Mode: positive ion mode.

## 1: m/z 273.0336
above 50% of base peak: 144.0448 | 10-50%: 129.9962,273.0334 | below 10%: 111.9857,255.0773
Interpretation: Ion formula C13H9N2O3S+; adduct and structure open. Class: Indoles and derivatives. Confidence 1.00. Eluted at 11.4 min.
Assigned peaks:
273.0334 = C13H9N2O3S+ precursor
144.0448 = C9H6NO+
129.9962 = C4H4NO2S+
111.9857 = C4H2NOS+

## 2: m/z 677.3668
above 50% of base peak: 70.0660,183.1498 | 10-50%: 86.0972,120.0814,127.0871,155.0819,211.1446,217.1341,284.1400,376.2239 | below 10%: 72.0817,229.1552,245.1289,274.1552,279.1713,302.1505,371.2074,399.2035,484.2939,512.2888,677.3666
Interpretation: Likely formula C36H48N6O7 ([M+H]+, ion C36H49N6O7+). Class: Polypeptides. Confidence 0.91. Eluted at 11.0 min.
Assigned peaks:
677.3666 = C36H49N6O7+ precursor
512.2888 = C27H38N5O5+
484.2939 = C26H38N5O4+
399.2035 = C21H27N4O4+
376.2239 = C20H30N3O4+
302.1505 = C16H20N3O3+
284.1400 = C16H18N3O2+
279.1713 = C15H23N2O3+
274.1552 = C15H20N3O2+
245.1289 = C14H17N2O2+
229.1552 = C11H21N2O3+
217.1341 = C13H17N2O+
211.1446 = C11H19N2O2+
183.1498 = C10H19N2O+
155.0819 = C7H11N2O2+
127.0871 = C6H11N2O+
120.0814 = C8H10N+
86.0972 = C5H12N+
72.0817 = C4H10N+
70.0660 = C4H8N+
Possible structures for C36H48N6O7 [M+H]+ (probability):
CC(C)CC(NC(=O)C1CCCN1C(=O)C(Cc1ccccc1)NC(=O)C1CCCN1C(=O)CN)C(=O)NC(Cc1ccccc1)C(=O)O (in silico) (11%)
CCC(C)C(NC(=O)C1CCCN1C(=O)C(Cc1ccccc1)NC(=O)C1CCCN1C(=O)CN)C(=O)NC(Cc1ccccc1)C(=O)O (in silico) (5%)
other (84%)

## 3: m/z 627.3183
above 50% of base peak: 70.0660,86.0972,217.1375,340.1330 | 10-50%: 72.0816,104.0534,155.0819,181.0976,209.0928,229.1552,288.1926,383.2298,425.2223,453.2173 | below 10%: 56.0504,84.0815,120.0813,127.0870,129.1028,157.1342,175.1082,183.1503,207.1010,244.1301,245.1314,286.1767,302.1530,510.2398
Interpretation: Likely formula C28H46N6O8S ([M+H]+, ion C28H47N6O8S+). Class: Polypeptides. Confidence 0.96. Eluted at 9.9 min.
Assigned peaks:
510.2398 = C23H36N5O6S+
453.2173 = C21H33N4O5S+
383.2298 = C18H31N4O5+
288.1926 = C13H26N3O4+
286.1767 = C13H24N3O4+
229.1552 = C11H21N2O3+
217.1375 = C10H21N2OS+
209.0928 = C10H13N2O3+
181.0976 = C9H13N2O2+
157.1342 = C8H17N2O+
155.0819 = C7H11N2O2+
129.1028 = C6H13N2O+
120.0813 = C8H10N+
104.0534 = C4H10NS+
86.0972 = C5H12N+
84.0815 = C5H10N+
72.0816 = C4H10N+
70.0660 = C4H8N+
56.0504 = C3H6N+
Possible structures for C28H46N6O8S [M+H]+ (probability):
CCC(C)C(NC(=O)C(CCSC)NC(=O)C1CCCN1C(=O)C1CCC(=O)N1)C(=O)NCC(=O)NC(C(=O)O)C(C)C (in silico) (18%)
other (82%)

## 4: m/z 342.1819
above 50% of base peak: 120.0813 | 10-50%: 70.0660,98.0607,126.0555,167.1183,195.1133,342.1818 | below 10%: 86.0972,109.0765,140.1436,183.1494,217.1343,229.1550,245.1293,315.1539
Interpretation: Ion formula C19H24N3O3+; adduct and structure open. Confidence 0.99. Eluted at 10.3 min.
Assigned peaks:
342.1818 = C19H24N3O3+ precursor
217.1343 = C13H17N2O+
195.1133 = C10H15N2O2+
167.1183 = C9H15N2O+
126.0555 = C6H8NO2+
120.0813 = C8H10N+
98.0607 = C5H8NO+
86.0972 = C5H12N+
70.0660 = C4H8N+

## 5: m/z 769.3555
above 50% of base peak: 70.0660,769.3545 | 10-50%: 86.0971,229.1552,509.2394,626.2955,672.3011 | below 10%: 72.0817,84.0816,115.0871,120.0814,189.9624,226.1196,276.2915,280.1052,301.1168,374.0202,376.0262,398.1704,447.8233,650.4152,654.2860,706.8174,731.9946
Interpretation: Likely formula C39H50N6O9 ([M+Na]+, ion C39H50N6NaO9+). Class: Polypeptides. Confidence 0.96. Eluted at 11.2 min.
Assigned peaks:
769.3545 = C39H50N6NaO9+ precursor
672.3011 = C34H43N5NaO8+ (loss of C5H7NO)
626.2955 = C33H41N5NaO6+
509.2394 = C25H34N4NaO6+
398.1704 = C19H25N3NaO5+
301.1168 = C14H18N2NaO4+
280.1052 = C11H14N5O4+
229.1552 = C11H21N2O3+
226.1196 = C10H16N3O3+
189.9624 = C4NO8+
120.0814 = C8H10N+
115.0871 = C5H11N2O+
86.0971 = C5H12N+
84.0816 = C5H10N+
72.0817 = C4H10N+
70.0660 = C4H8N+

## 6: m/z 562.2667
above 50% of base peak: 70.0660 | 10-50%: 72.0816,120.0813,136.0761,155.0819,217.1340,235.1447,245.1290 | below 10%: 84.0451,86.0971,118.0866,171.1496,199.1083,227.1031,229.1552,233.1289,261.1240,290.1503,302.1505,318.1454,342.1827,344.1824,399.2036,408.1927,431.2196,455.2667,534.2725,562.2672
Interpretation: Likely formula C30H35N5O6 ([M+H]+, ion C30H36N5O6+). Class: Carboxylic acids and derivatives. Confidence 0.99. Eluted at 9.9 min.
Assigned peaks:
562.2672 = C30H36N5O6+ precursor
344.1824 = C15H26N3O6+
342.1827 = C19H24N3O3+
318.1454 = C16H20N3O4+
261.1240 = C14H17N2O3+
245.1290 = C14H17N2O2+
235.1447 = C13H19N2O2+
233.1289 = C13H17N2O2+
227.1031 = C10H15N2O4+
217.1340 = C13H17N2O+
199.1083 = C9H15N2O3+
171.1496 = C9H19N2O+
155.0819 = C7H11N2O2+
136.0761 = C8H10NO+
120.0813 = C8H10N+
86.0971 = C5H12N+
72.0816 = C4H10N+
70.0660 = C4H8N+

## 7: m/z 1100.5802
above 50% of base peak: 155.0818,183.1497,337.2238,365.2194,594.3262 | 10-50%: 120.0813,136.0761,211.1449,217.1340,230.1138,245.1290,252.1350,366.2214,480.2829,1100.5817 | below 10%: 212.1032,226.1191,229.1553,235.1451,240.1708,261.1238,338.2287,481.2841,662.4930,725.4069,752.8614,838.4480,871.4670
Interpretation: Likely formula C55H77N11O13 ([M+H]+, ion C55H78N11O13+). Class: Carboxylic acids and derivatives. Confidence 0.92. Eluted at 11.2 min.
Assigned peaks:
1100.5817 = C55H78N11O13+ precursor
261.1238 = C14H17N2O3+
252.1350 = C12H18N3O3+
245.1290 = C14H17N2O2+
240.1708 = C12H22N3O2+
235.1451 = C13H19N2O2+
230.1138 = C9H16N3O4+
229.1553 = C11H21N2O3+
226.1191 = C10H16N3O3+
217.1340 = C13H17N2O+
212.1032 = C9H14N3O3+
211.1449 = C11H19N2O2+
183.1497 = C10H19N2O+
155.0818 = C7H11N2O2+
136.0761 = C8H10NO+
120.0813 = C8H10N+
Possible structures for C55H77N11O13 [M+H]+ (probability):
CCC(C)C(NC(=O)C1CCCN1C(=O)CNC(=O)C1CCCN1C(=O)C(Cc1ccccc1)NC(=O)C1CCCN1C(=O)C(Cc1ccc(O)cc1)NC(=O)C(N)C(C)C)C(=O)N1CCCC1C(=O)NC(CC(N)=O)C(=O)O (19%)
other (81%)

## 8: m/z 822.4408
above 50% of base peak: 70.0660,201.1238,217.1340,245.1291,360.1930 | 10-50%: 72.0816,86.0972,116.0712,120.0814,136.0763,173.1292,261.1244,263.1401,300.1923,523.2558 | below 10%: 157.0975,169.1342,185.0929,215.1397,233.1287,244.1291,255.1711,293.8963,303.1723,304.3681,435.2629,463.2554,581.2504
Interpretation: Likely formula C42H59N7O10 ([M+H]+, ion C42H60N7O10+). Class: Carboxylic acids and derivatives. Confidence 0.98. Eluted at 10.7 min.
Assigned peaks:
360.1930 = C19H26N3O4+
300.1923 = C14H26N3O4+
263.1401 = C14H19N2O3+
261.1244 = C14H17N2O3+
255.1711 = C13H23N2O3+
245.1291 = C14H17N2O2+
233.1287 = C13H17N2O2+
217.1340 = C13H17N2O+
215.1397 = C10H19N2O3+
201.1238 = C9H17N2O3+
173.1292 = C8H17N2O2+
169.1342 = C9H17N2O+
136.0763 = C8H10NO+
120.0814 = C8H10N+
116.0712 = C5H10NO2+
86.0972 = C5H12N+
72.0816 = C4H10N+
70.0660 = C4H8N+
Possible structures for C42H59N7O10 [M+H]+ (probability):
CC(C)CC(NC(=O)C(N)CO)C(=O)NC(C(=O)NC(Cc1ccc(O)cc1)C(=O)N1CCCC1C(=O)NC(Cc1ccccc1)C(=O)N1CCCC1C(=O)O)C(C)C (in silico) (7%)
CCC(C)C(NC(=O)C(N)CO)C(=O)NC(C(=O)NC(Cc1ccc(O)cc1)C(=O)N1CCCC1C(=O)NC(Cc1ccccc1)C(=O)N1CCCC1C(=O)O)C(C)C (in silico) (3%)
other (90%)

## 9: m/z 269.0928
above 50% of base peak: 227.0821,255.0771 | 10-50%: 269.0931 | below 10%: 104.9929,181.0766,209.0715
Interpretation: Likely formula C15H12N2O3 ([M+H]+, ion C15H13N2O3+). Class: Harmala alkaloids. Confidence 1.00. Eluted at 11.4 min.
Assigned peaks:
269.0931 = C15H13N2O3+ precursor
255.0771 = C14H11N2O3+ (loss of CH2)
227.0821 = C13H11N2O2+ (loss of C2H2O)
181.0766 = C12H9N2+ (loss of C3H4O3)
Possible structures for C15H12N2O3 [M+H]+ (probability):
COC(=O)c1cc2c([nH]c3ccccc32)c(C(C)=O)n1 (25%)
COC(=O)c1cc2c([nH]c3ccccc32)c(C=CO)n1 (in silico) (5%)
COC(=O)c1nc(C=O)c2[nH]c3ccccc3c2c1C (5%)
other (65%)

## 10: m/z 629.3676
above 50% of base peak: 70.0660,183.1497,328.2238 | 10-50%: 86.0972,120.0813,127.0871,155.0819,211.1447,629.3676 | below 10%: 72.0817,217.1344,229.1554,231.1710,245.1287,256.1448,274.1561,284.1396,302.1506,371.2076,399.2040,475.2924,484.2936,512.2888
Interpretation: Likely formula C32H48N6O7 ([M+H]+, ion C32H49N6O7+). Class: Polypeptides. Confidence 0.98. Eluted at 9.9 min.
Assigned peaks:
629.3676 = C32H49N6O7+ precursor
512.2888 = C27H38N5O5+
484.2936 = C26H38N5O4+
475.2924 = C25H39N4O5+
399.2040 = C21H27N4O4+
328.2238 = C16H30N3O4+
302.1506 = C16H20N3O3+
284.1396 = C16H18N3O2+
245.1287 = C14H17N2O2+
231.1710 = C11H23N2O3+
229.1554 = C11H21N2O3+
217.1344 = C13H17N2O+
211.1447 = C11H19N2O2+
183.1497 = C10H19N2O+
155.0819 = C7H11N2O2+
127.0871 = C6H11N2O+
120.0813 = C8H10N+
86.0972 = C5H12N+
72.0817 = C4H10N+
70.0660 = C4H8N+
Possible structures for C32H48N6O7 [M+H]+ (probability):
CCC(C)C(NC(=O)C1CCCN1C(=O)C(Cc1ccccc1)NC(=O)C1CCCN1C(=O)CN)C(=O)NC(C(=O)O)C(C)C (44%)
CC(C)CC(NC(=O)C1CCCN1C(=O)C(Cc1ccccc1)NC(=O)C1CCCN1C(=O)CN)C(=O)NC(C(=O)O)C(C)C (in silico) (7%)
other (49%)

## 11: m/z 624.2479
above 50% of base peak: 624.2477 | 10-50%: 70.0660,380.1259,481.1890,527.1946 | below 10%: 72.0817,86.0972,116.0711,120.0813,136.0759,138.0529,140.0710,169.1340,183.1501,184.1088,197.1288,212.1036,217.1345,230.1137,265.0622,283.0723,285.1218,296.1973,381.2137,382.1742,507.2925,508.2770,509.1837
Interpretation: Likely formula C29H39N5O7S ([M+Na]+, ion C29H39N5NaO7S+). Confidence 0.97. Eluted at 10.4 min.
Assigned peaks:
624.2477 = C29H39N5NaO7S+ precursor
527.1946 = C24H32N4NaO6S+ (loss of C5H7NO)
509.1837 = C24H30N4NaO5S+
481.1890 = C23H30N4NaO4S+
296.1973 = C15H26N3O3+
285.1218 = C14H18N2NaO3+
230.1137 = C9H16N3O4+
217.1345 = C13H17N2O+
212.1036 = C9H14N3O3+
197.1288 = C10H17N2O2+
184.1088 = C8H14N3O2+
183.1501 = C10H19N2O+
169.1340 = C9H17N2O+
140.0710 = C7H10NO2+
138.0529 = C5H9NNaO2+
136.0759 = C8H10NO+
120.0813 = C8H10N+
116.0711 = C5H10NO2+
86.0972 = C5H12N+
72.0817 = C4H10N+
70.0660 = C4H8N+
Possible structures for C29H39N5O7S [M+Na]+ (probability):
CSCCC(NC(=O)C1CCC(=O)N1)C(=O)N1CCCC1C(=O)NC(Cc1ccccc1)C(=O)N1CCCC1C(=O)O (in silico) (16%)
other (84%)

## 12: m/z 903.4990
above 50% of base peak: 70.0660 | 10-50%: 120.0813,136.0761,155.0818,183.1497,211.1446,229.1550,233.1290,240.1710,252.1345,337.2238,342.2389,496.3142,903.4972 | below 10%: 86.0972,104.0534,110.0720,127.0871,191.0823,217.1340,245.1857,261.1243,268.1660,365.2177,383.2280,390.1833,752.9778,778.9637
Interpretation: Likely formula C47H66N8O10 ([M+H]+, ion C47H67N8O10+). Class: Carboxylic acids and derivatives. Confidence 0.96. Eluted at 11.1 min.
Assigned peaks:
903.4972 = C47H67N8O10+ precursor
390.1833 = C23H24N3O3+
365.2177 = C17H33O8+
342.2389 = C15H30N6O3+•
268.1660 = C13H22N3O3+
261.1243 = C14H17N2O3+
252.1345 = C12H18N3O3+
240.1710 = C12H22N3O2+
233.1290 = C13H17N2O2+
229.1550 = C11H21N2O3+
217.1340 = C13H17N2O+
211.1446 = C11H19N2O2+
191.0823 = C10H11N2O2+
183.1497 = C10H19N2O+
155.0818 = C7H11N2O2+
136.0761 = C8H10NO+
127.0871 = C6H11N2O+
120.0813 = C8H10N+
110.0720 = C5H8N3+
86.0972 = C5H12N+
70.0660 = C4H8N+
Possible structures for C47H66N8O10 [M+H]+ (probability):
CCC(C)C(NC(=O)C1CCCN1C(=O)CNC(=O)C1CCCN1C(=O)C(Cc1ccccc1)NC(=O)C1CCCN1C(=O)C(N)Cc1ccc(O)cc1)C(=O)NC(CC(C)C)C(=O)O (in silico) (9%)
CC(C)CC(NC(=O)C(CC(C)C)NC(=O)C1CCCN1C(=O)CNC(=O)C1CCCN1C(=O)C(Cc1ccccc1)NC(=O)C1CCCN1C(=O)C(N)Cc1ccc(O)cc1)C(=O)O (in silico) (4%)
other (87%)

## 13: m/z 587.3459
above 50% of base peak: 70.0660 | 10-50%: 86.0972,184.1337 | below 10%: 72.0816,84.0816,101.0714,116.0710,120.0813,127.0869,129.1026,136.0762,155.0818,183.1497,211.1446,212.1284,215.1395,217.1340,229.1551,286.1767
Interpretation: Ion formula C31H47N4O7+; adduct and structure open. This ion alone may not settle the call. Confidence 0.93. Eluted at 9.7 min.
Assigned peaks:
286.1767 = C13H24N3O4+
212.1284 = C11H18NO3+
184.1337 = C10H18NO2+
183.1497 = C10H19N2O+
116.0710 = C5H10NO2+
86.0972 = C5H12N+
84.0816 = C5H10N+
72.0816 = C4H10N+
70.0660 = C4H8N+

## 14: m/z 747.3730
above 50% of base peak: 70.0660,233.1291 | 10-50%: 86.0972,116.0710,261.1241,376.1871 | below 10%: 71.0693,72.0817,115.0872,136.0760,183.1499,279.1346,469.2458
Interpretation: Likely formula C39H50N6O9 ([M+H]+, ion C39H51N6O9+). Class: Polypeptides. Confidence 0.98. Eluted at 11.1 min.
Assigned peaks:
261.1241 = C14H17N2O3+
233.1291 = C13H17N2O2+
136.0760 = C8H10NO+
116.0710 = C5H10NO2+
86.0972 = C5H12N+
70.0660 = C4H8N+
Possible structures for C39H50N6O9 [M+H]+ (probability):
CC(C)CC(NC(=O)C(Cc1ccccc1)NC(=O)C1CCC(=O)N1)C(=O)N1CCCC1C(=O)NC(Cc1ccc(O)cc1)C(=O)N1CCCC1C(=O)O (in silico) (10%)
other (90%)

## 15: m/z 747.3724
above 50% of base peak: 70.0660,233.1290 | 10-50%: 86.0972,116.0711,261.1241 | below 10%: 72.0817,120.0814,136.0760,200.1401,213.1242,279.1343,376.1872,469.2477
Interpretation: Likely formula C39H50N6O9 ([M+H]+, ion C39H51N6O9+). Class: Polypeptides. Confidence 0.97. Eluted at 10.7 min.
Assigned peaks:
376.1872 = C19H26N3O5+
279.1343 = C14H19N2O4+
261.1241 = C14H17N2O3+
233.1290 = C13H17N2O2+
213.1242 = C10H17N2O3+
136.0760 = C8H10NO+
120.0814 = C8H10N+
116.0711 = C5H10NO2+
86.0972 = C5H12N+
72.0817 = C4H10N+
70.0660 = C4H8N+
Possible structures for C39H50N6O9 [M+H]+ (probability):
CC(C)CC(NC(=O)C(Cc1ccccc1)NC(=O)C1CCC(=O)N1)C(=O)N1CCCC1C(=O)NC(Cc1ccc(O)cc1)C(=O)N1CCCC1C(=O)O (in silico) (10%)
other (90%)

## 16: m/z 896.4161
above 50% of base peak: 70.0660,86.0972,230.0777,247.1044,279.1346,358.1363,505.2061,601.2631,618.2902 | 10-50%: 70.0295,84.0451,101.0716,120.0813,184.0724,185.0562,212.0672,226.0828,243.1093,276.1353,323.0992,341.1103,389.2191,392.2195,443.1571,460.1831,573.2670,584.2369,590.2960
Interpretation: Likely formula C42H57N9O13 ([M+H]+, ion C42H58N9O13+). Class: Polypeptides. Confidence 0.94. Eluted at 9.8 min.
Assigned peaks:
590.2960 = C27H40N7O8+
573.2670 = C26H41N2O12+
392.2195 = C20H30N3O5+
341.1103 = C13H17N4O7+
279.1346 = C14H19N2O4+
276.1353 = C14H18N3O3+
247.1044 = C8H15N4O5+
230.0777 = C8H12N3O5+
226.0828 = C9H12N3O4+
212.0672 = C8H10N3O4+
185.0562 = C7H9N2O4+
184.0724 = C7H10N3O3+
120.0813 = C8H10N+
101.0716 = C4H9N2O+
86.0972 = C5H12N+
84.0451 = C4H6NO+
70.0660 = C4H8N+
70.0295 = C3H4NO+

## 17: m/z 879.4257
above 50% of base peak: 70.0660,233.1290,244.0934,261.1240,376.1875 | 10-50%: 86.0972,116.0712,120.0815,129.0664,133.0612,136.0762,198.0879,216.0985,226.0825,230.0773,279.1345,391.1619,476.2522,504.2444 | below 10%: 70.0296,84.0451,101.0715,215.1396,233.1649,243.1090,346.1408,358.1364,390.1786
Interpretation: Likely formula C43H58N8O12 ([M+H]+, ion C43H59N8O12+). Confidence 0.98. Eluted at 10.3 min.
Assigned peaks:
476.2522 = C23H34N5O6+
390.1786 = C18H24N5O5+
376.1875 = C19H26N3O5+
346.1408 = C17H20N3O5+
279.1345 = C14H19N2O4+
261.1240 = C14H17N2O3+
244.0934 = C9H14N3O5+
233.1649 = C14H21N2O+
233.1290 = C13H17N2O2+
230.0773 = C8H12N3O5+
226.0825 = C9H12N3O4+
216.0985 = C8H14N3O4+
215.1396 = C10H19N2O3+
198.0879 = C8H12N3O3+
136.0762 = C8H10NO+
133.0612 = C4H9N2O3+
129.0664 = C5H9N2O2+
120.0815 = C8H10N+
116.0712 = C5H10NO2+
101.0715 = C4H9N2O+
86.0972 = C5H12N+
84.0451 = C4H6NO+
70.0660 = C4H8N+
70.0296 = C3H4NO+

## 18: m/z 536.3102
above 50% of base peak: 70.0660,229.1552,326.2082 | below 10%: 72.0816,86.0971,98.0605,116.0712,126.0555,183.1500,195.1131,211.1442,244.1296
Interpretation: Likely formula C26H41N5O7 ([M+H]+, ion C26H42N5O7+). Class: Polypeptides. Confidence 0.99. Eluted at 11.4 min.
Assigned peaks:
326.2082 = C16H28N3O4+
229.1552 = C11H21N2O3+
195.1131 = C10H15N2O2+
183.1500 = C10H19N2O+
126.0555 = C6H8NO2+
116.0712 = C5H10NO2+
98.0605 = C5H8NO+
86.0971 = C5H12N+
72.0816 = C4H10N+
70.0660 = C4H8N+
Possible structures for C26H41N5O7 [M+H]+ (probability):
CC(C)CC(NC(=O)C1CCCN1C(=O)C1CCCN1C(=O)C(NC(=O)C1CCC(=O)N1)C(C)C)C(=O)O (in silico) (8%)
CCC(C)C(NC(=O)C1CCCN1C(=O)C1CCCN1C(=O)C(NC(=O)C1CCC(=O)N1)C(C)C)C(=O)O (in silico) (5%)
other (87%)

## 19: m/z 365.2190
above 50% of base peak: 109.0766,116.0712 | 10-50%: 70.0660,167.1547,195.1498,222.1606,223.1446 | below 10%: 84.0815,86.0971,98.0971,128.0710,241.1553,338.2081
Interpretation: Likely formula C18H28N4O4 ([M+H]+, ion C18H29N4O4+). Confidence 0.93. Eluted at 10.3 min.
Assigned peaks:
338.2081 = C17H28N3O4+ (loss of HCN)
223.1446 = C12H19N2O2+
222.1606 = C12H20N3O+
195.1498 = C11H19N2O+
167.1547 = C10H19N2+
128.0710 = C6H10NO2+
116.0712 = C5H10NO2+
109.0766 = C6H9N2+
70.0660 = C4H8N+

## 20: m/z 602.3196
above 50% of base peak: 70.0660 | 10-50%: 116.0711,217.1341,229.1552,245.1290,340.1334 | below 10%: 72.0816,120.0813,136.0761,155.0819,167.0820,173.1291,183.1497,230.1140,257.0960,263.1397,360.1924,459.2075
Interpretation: Likely formula C30H43N5O8 ([M+H]+, ion C30H44N5O8+). Confidence 0.98. Eluted at 10.2 min.
Assigned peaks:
360.1924 = C19H26N3O4+
245.1290 = C14H17N2O2+
230.1140 = C9H16N3O4+
229.1552 = C11H21N2O3+
217.1341 = C13H17N2O+
167.0820 = C8H11N2O2+
116.0711 = C5H10NO2+
72.0816 = C4H10N+
70.0660 = C4H8N+

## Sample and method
Sample origin: Pseudomonas frederiksbergensis
Instrument: Q Exactive
Preparation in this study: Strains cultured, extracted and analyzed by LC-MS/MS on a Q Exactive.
Strain: OS210
Dataset: Tiny Earth JGI strains Batch 1
Tags: Tiny Earth, JGI, Antibiotic Discovery
Accession: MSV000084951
